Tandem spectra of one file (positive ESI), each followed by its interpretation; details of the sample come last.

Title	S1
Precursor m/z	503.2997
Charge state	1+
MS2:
MZ 67.054 INT 236 <C5H7+>
MZ 81.070 INT 160 <C6H9+>
MZ 85.065 INT 161 <C5H9O+>
MZ 95.049 INT 792 <C6H7O+>
MZ 95.086 INT 172 <C7H11+>
MZ 111.080 INT 186 <C7H11O+>
MZ 113.060 INT 333 <C6H9O2+>
MZ 123.080 INT 167 <C8H11O+>
MZ 233.081 INT 223 <C13H13O4+>
MZ 265.159 INT 259 <C19H21O+>
MZ 283.169 INT 239 <C19H23O2+>
MZ 311.201 INT 488 <C21H27O2+>
MZ 329.212 INT 260 <C21H29O3+>
MZ 357.206 INT 213 <C22H29O4+>
MZ 389.247 INT 215 <C27H33O2+>
MZ 407.258 INT 744 <C27H35O3+ loss of C2H8O4>
MZ 425.268 INT 999 <C27H37O4+ loss of C2H6O3>
MZ 443.279 INT 198 <C27H39O5+ loss of C2H4O2>
MZ 463.284 INT 227
MZ 467.280 INT 272 <C29H39O5+ loss of 2 H2O>
MZ 485.290 INT 324 <C29H41O6+ loss of H2O>
MZ 503.301 INT 536 <C29H43O7+ precursor>
$$$$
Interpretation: Composition C29H43O7+; not identified further. Confidence 0.99. RT = 329 s

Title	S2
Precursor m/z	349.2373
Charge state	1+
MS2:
MZ 69.070 INT 121 <C5H9+>
MZ 81.070 INT 471 <C6H9+>
MZ 85.065 INT 180 <C5H9O+>
MZ 95.049 INT 243 <C6H7O+>
MZ 95.086 INT 317 <C7H11+>
MZ 99.080 INT 173 <C6H11O+>
MZ 107.086 INT 138 <C8H11+>
MZ 109.101 INT 350 <C8H13+>
MZ 121.101 INT 135
MZ 123.044 INT 412 <C7H7O2+>
MZ 135.117 INT 144 <C10H15+>
MZ 141.055 INT 299 <C7H9O3+>
MZ 185.096 INT 180 <C13H13O+>
MZ 203.107 INT 192 <C13H15O2+>
MZ 209.190 INT 283 <C14H25O+>
MZ 213.127 INT 110
MZ 221.117 INT 478 <C13H17O3+>
MZ 251.164 INT 139 <C15H23O3+ loss of C6H10O>
MZ 295.205 INT 135 <C21H27O+ loss of 3 H2O>
MZ 313.216 INT 299 <C21H29O2+ loss of 2 H2O>
MZ 331.227 INT 369 <C21H31O3+ loss of H2O>
MZ 349.237 INT 999 <C21H33O4+ precursor>
$$$$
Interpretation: Composition C21H33O4+; not identified further. Likely class: Prenol lipids. Confidence 1.00. RT = 330 s

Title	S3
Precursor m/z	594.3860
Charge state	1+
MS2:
MZ 58.065 INT 241 <C3H8N+>
MZ 86.060 INT 160 <C4H8NO+>
MZ 86.096 INT 112 <C5H12N+>
MZ 100.112 INT 65 <C6H14N+>
MZ 114.055 INT 677 <C5H8NO2+>
MZ 157.097 INT 434 <C7H13N2O2+>
MZ 175.108 INT 133 <C7H15N2O3+>
MZ 194.118 INT 999 <C11H16NO2+>
MZ 199.144 INT 142 <C10H19N2O2+>
MZ 212.128 INT 124 <C11H18NO3+>
MZ 255.170 INT 58 <C13H23N2O3+>
MZ 271.165 INT 164 <C13H23N2O4+>
MZ 283.165 INT 63 <C14H23N2O4+>
MZ 340.223 INT 129 <C17H30N3O4+>
MZ 368.255 INT 92 <C19H34N3O4+>
MZ 439.291 INT 248 <C22H39N4O5+>
MZ 453.307 INT 543 <C23H41N4O5+>
MZ 454.310 INT 71
MZ 467.286 INT 229 <C23H39N4O6+>
MZ 481.302 INT 460 <C24H41N4O6+>
MZ 482.305 INT 65
MZ 594.387 INT 449 <C30H52N5O7+ precursor>
$$$$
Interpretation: C30H52N5O7+; most likely C30H51N5O7 as [M+H]+. No structure assigned. Confidence 0.97. RT = 330 s.
Structure candidates for C30H51N5O7 [M+H]+, most likely first: Destruxin B, CCC(C)C1N=C(O)C2CCCN2C(=O)C(CC(C)C)OC(=O)CCN=C(O)C(C)N(C)C(=O)C(C(C)C)N(C)C1=O (10%); Bursaphelocide-B, CCC(C)C1N=C(O)C2CCCN2C(=O)C(C(C)CC)OC(=O)CCN=C(O)C(C)N(C)C(=O)C(C(C)C)N(C)C1=O (5%); other (85%)

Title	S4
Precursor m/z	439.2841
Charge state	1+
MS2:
MZ 69.070 INT 224 <C5H9+>
MZ 81.070 INT 301 <C6H9+>
MZ 95.086 INT 278 <C7H11+>
MZ 99.081 INT 306 <C6H11O+>
MZ 107.086 INT 306 <C8H11+>
MZ 109.101 INT 220 <C8H13+>
MZ 121.101 INT 265
MZ 123.117 INT 250 <C9H15+>
MZ 135.117 INT 193 <C10H15+>
MZ 139.112 INT 190 <C9H15O+>
MZ 173.096 INT 214 <C12H13O+>
MZ 181.122 INT 295 <C11H17O2+>
MZ 189.091 INT 199 <C12H13O2+>
MZ 237.127 INT 537 <C17H17O+>
MZ 239.143 INT 436 <C17H19O+>
MZ 263.143 INT 188 <C19H19O+>
MZ 281.154 INT 222 <C19H21O2+>
MZ 394.198 INT 310
MZ 395.202 INT 345
MZ 403.263 INT 305 <C28H35O2+ loss of 2 H2O>
MZ 421.274 INT 575 <C28H37O3+ loss of H2O>
MZ 439.284 INT 999 <C28H39O4+ precursor>
$$$$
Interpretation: Composition C28H39O4+; not identified further. Confidence 0.99. RT = 332 s

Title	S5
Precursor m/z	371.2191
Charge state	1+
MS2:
MZ 138.055 INT 21
MZ 163.037 INT 358 <C7H8NaO3+>
MZ 231.172 INT 226 <C14H24NaO+>
MZ 232.175 INT 18
MZ 371.219 INT 999 <C21H32NaO4+ precursor>
$$$$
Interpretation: C21H32NaO4+; most likely C21H32O4 as [M+Na]+. No structure assigned. Confidence 0.91. RT = 332 s.
Structure candidates for C21H32O4 [M+Na]+, most likely first: ACTG toxin B, CC(C)=CCC=C(C)C1CCC(C)(O)C1CC1=C(O)CCC(O)C1=O (6%); CC(C)=CCCC(C)C1(O)CCC2(C)OC3=C(CC21)C(=O)C(O)CC3 (6%); Tricycloalternarene I, CC(C)=CCCC(C)(O)C1CCC2(C)OC3=C(CC12)C(=O)C(O)CC3 (4%); other (84%)

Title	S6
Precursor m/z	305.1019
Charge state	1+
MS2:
MZ 85.065 INT 130 <C5H9O+>
MZ 113.060 INT 287 <C6H9O2+>
MZ 122.081 INT 67
MZ 137.023 INT 51 <C7H5O3+>
MZ 191.034 INT 44 <C10H7O4+>
MZ 207.029 INT 74 <C10H7O5+ loss of C6H10O>
MZ 217.049 INT 43 <C12H9O4+ loss of C4H8O2>
MZ 219.029 INT 380 <C11H7O5+ loss of C5H10O>
MZ 221.045 INT 84 <C11H9O5+ loss of C5H8O>
MZ 227.070 INT 49 <C14H11O3+ loss of C2H6O3>
MZ 229.050 INT 219 <C13H9O4+ loss of C3H8O2>
MZ 241.086 INT 65 <C15H13O3+ loss of CH2O2 + H2O>
MZ 245.045 INT 999 <C13H9O5+ loss of C3H8O>
MZ 245.081 INT 250 <C14H13O4+ loss of C2H4O2>
MZ 246.048 INT 77
MZ 247.060 INT 209 <C13H11O5+ loss of C3H6O>
MZ 259.060 INT 44 <C14H11O5+ loss of C2H6O>
MZ 259.097 INT 53 <C15H15O4+ loss of CH2O2>
MZ 269.081 INT 212 <C16H13O4+ loss of 2 H2O>
MZ 287.091 INT 993 <C16H15O5+ loss of H2O>
MZ 288.095 INT 76
MZ 305.102 INT 269 <C16H17O6+ precursor>
$$$$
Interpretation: C16H17O6+; most likely C16H16O6 as [M+H]+. No structure assigned. Confidence 0.94. RT = 332 s

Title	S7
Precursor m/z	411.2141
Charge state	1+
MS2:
MZ 71.086 INT 16 <C5H11+>
MZ 81.070 INT 16 <C6H9+>
MZ 83.010 INT 50 <C2H4NaO2+>
MZ 85.065 INT 16 <C5H9O+>
MZ 95.086 INT 22 <C7H11+>
MZ 105.070 INT 62 <C8H9+>
MZ 107.086 INT 13 <C8H11+>
MZ 109.101 INT 17 <C8H13+>
MZ 119.086 INT 21 <C9H11+>
MZ 147.117 INT 68 <C11H15+>
MZ 163.037 INT 113 <C7H8NaO3+>
MZ 182.117 INT 15
MZ 189.164 INT 18 <C14H21+>
MZ 214.107 INT 29
MZ 269.190 INT 31 <C19H25O+>
MZ 271.167 INT 329 <C16H24NaO2+>
MZ 272.170 INT 37
MZ 351.193 INT 130 <C21H28NaO3+ loss of C2H4O2>
MZ 352.196 INT 22
MZ 371.220 INT 32
MZ 411.214 INT 999 <C23H32NaO5+ precursor>
$$$$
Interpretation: C23H32NaO5+; most likely C23H32O5 as [M+Na]+. No structure assigned. Confidence 0.91. RT = 332 s

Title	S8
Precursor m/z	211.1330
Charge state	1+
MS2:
MZ 55.055 INT 125 <C4H7+>
MZ 57.070 INT 176 <C4H9+>
MZ 67.054 INT 147 <C5H7+>
MZ 79.054 INT 152 <C6H7+>
MZ 81.034 INT 999 <C5H5O+>
MZ 81.070 INT 226 <C6H9+>
MZ 83.049 INT 286 <C5H7O+>
MZ 83.086 INT 466 <C6H11+>
MZ 91.054 INT 204 <C7H7+>
MZ 93.070 INT 126 <C7H9+>
MZ 95.049 INT 380 <C6H7O+>
MZ 105.070 INT 154 <C8H9+>
MZ 111.081 INT 225 <C7H11O+>
MZ 119.086 INT 188 <C9H11+ loss of C3H8O3>
MZ 131.086 INT 146 <C10H11+ loss of C2H8O3>
MZ 133.101 INT 151 <C10H13+ loss of C2H6O3>
MZ 147.117 INT 227 <C11H15+ loss of CH2O2 + H2O>
MZ 154.050 INT 110
MZ 157.101 INT 241 <C12H13+ loss of 3 H2O>
MZ 175.112 INT 304 <C12H15O+ loss of 2 H2O>
MZ 193.122 INT 853 <C12H17O2+ loss of H2O>
MZ 211.133 INT 439 <C12H19O3+ precursor>
$$$$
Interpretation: Composition C12H19O3+; not identified further. Confidence 1.00. RT = 333 s

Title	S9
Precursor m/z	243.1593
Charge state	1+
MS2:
MZ 67.054 INT 114 <C5H7+>
MZ 71.049 INT 130 <C4H7O+>
MZ 81.034 INT 415 <C5H5O+>
MZ 81.070 INT 204 <C6H9+>
MZ 83.086 INT 262 <C6H11+>
MZ 91.054 INT 212 <C7H7+>
MZ 95.049 INT 189 <C6H7O+>
MZ 95.086 INT 86 <C7H11+>
MZ 105.070 INT 147 <C8H9+>
MZ 111.080 INT 143 <C7H11O+>
MZ 119.086 INT 263 <C9H11+>
MZ 121.101 INT 107
MZ 131.086 INT 88 <C10H11+>
MZ 133.101 INT 92 <C10H13+>
MZ 147.117 INT 641 <C11H15+ loss of C2H8O4>
MZ 157.101 INT 172 <C12H13+ loss of CH10O4>
MZ 165.127 INT 265 <C11H17O+ loss of C2H6O3>
MZ 175.112 INT 229 <C12H15O+ loss of CH8O3>
MZ 193.122 INT 999 <C12H17O2+ loss of CH6O2>
MZ 211.133 INT 843 <C12H19O3+ loss of CH4O>
MZ 225.127 INT 129
MZ 225.149 INT 268 <C13H21O3+ loss of H2O>
$$$$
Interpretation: C13H23O4+; most likely C13H22O4 as [M+H]+. No structure assigned. Confidence 0.94. RT = 333 s

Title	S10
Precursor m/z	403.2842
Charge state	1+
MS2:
MZ 81.070 INT 752
MZ 93.070 INT 631
MZ 95.086 INT 999 <C7H11+>
MZ 105.070 INT 384 <C8H9+>
MZ 107.086 INT 779 <C8H11+>
MZ 109.101 INT 585 <C8H13+>
MZ 119.086 INT 483 <C9H11+>
MZ 121.101 INT 849
MZ 123.117 INT 323
MZ 133.101 INT 470 <C10H13+>
MZ 135.117 INT 603 <C10H15+>
MZ 145.101 INT 374 <C11H13+>
MZ 147.117 INT 511 <C11H15+>
MZ 149.133 INT 376 <C11H17+>
MZ 159.117 INT 440 <C12H15+>
MZ 161.133 INT 334 <C12H17+>
MZ 173.132 INT 300 <C13H17+>
MZ 201.164 INT 310 <C15H21+>
MZ 367.263 INT 643 <C25H35O2+ loss of 2 H2O>
MZ 385.274 INT 653 <C25H37O3+ loss of H2O>
MZ 386.196 INT 271
MZ 403.284 INT 514 <C25H39O4+ precursor>
$$$$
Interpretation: Formula C25H38O4, ion [M+H]+. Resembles terpestacin (CC1=CCC2(C)C(=O)C(O)=C(C(C)CO)C2CC=C(C)C(O)CCC(C)=CCC1) but not peak for peak; possibly an isomer. Ambiguous: CC1=CCC2(C)C(=O)C(=O)C(=C(C)CO)C2CCC(C)C(O)CCC(C)=CCC1 fits too. RT = 333 s

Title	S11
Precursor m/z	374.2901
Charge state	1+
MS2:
MZ 69.070 INT 45 <C5H9+>
MZ 74.024 INT 202 <C2H4NO2+>
MZ 81.070 INT 62 <C6H9+>
MZ 95.086 INT 83 <C7H11+>
MZ 121.101 INT 55
MZ 135.117 INT 49 <C10H15+>
MZ 250.253 INT 483 <C17H32N+>
MZ 251.258 INT 47
MZ 268.264 INT 389 <C17H34NO+>
MZ 269.267 INT 43
MZ 296.258 INT 302 <C18H34NO2+ loss of C2H6O3>
MZ 314.269 INT 999 <C18H36NO3+ loss of C2H4O2>
MZ 315.272 INT 128
MZ 374.290 INT 75 <C20H40NO5+ precursor>
$$$$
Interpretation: C20H40NO5+; most likely C20H39NO5 as [M+H]+. No structure assigned. Likely class: Carboxylic acids and derivatives. Confidence 0.96. RT = 334 s.
Structure candidates for C20H39NO5 [M+H]+, most likely first: CCCCCCCCCCCCCC(CC(O)C(N)C(=O)O)OC(C)=O (in silico) (12%); other (88%)

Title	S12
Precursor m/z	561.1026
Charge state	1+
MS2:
MZ 203.034 INT 69 <C11H7O4+>
MZ 245.044 INT 177 <C13H9O5+>
MZ 271.060 INT 92 <C15H11O5+>
MZ 273.039 INT 276 <C14H9O6+>
MZ 285.039 INT 154 <C15H9O6+>
MZ 325.034 INT 115 <C17H9O7+>
MZ 451.083 INT 89 <C27H15O7+>
MZ 453.098 INT 85 <C27H17O7+>
MZ 469.093 INT 120 <C27H17O8+ loss of C2H4O4>
MZ 471.108 INT 80 <C27H19O8+ loss of C2H2O4>
MZ 479.076 INT 83 <C28H15O8+ loss of CH6O4>
MZ 481.092 INT 381 <C28H17O8+ loss of CH4O4>
MZ 482.067 INT 74
MZ 497.087 INT 570 <C28H17O9+ loss of CH2O2 + H2O>
MZ 498.090 INT 87
MZ 499.103 INT 236 <C28H19O9+ loss of CH2O3>
MZ 507.071 INT 71 <C29H15O9+ loss of 3 H2O>
MZ 515.097 INT 175 <C28H19O10+ loss of CH2O2>
MZ 525.081 INT 246 <C29H17O10+ loss of 2 H2O>
MZ 543.092 INT 591 <C29H19O11+ loss of H2O>
MZ 544.096 INT 102
MZ 561.102 INT 999 <C29H21O12+ precursor>
$$$$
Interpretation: Composition C29H21O12+; not identified further. Confidence 0.99. RT = 336 s

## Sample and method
Sample origin: Alternaria
Instrument: Q Exactive
Extract: ethyl acetate
Time: 3 weeks
Method: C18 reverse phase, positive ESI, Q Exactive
Material: fungal culture extract
Data set: Chemical and Genetic Fungal Diversity
MassIVE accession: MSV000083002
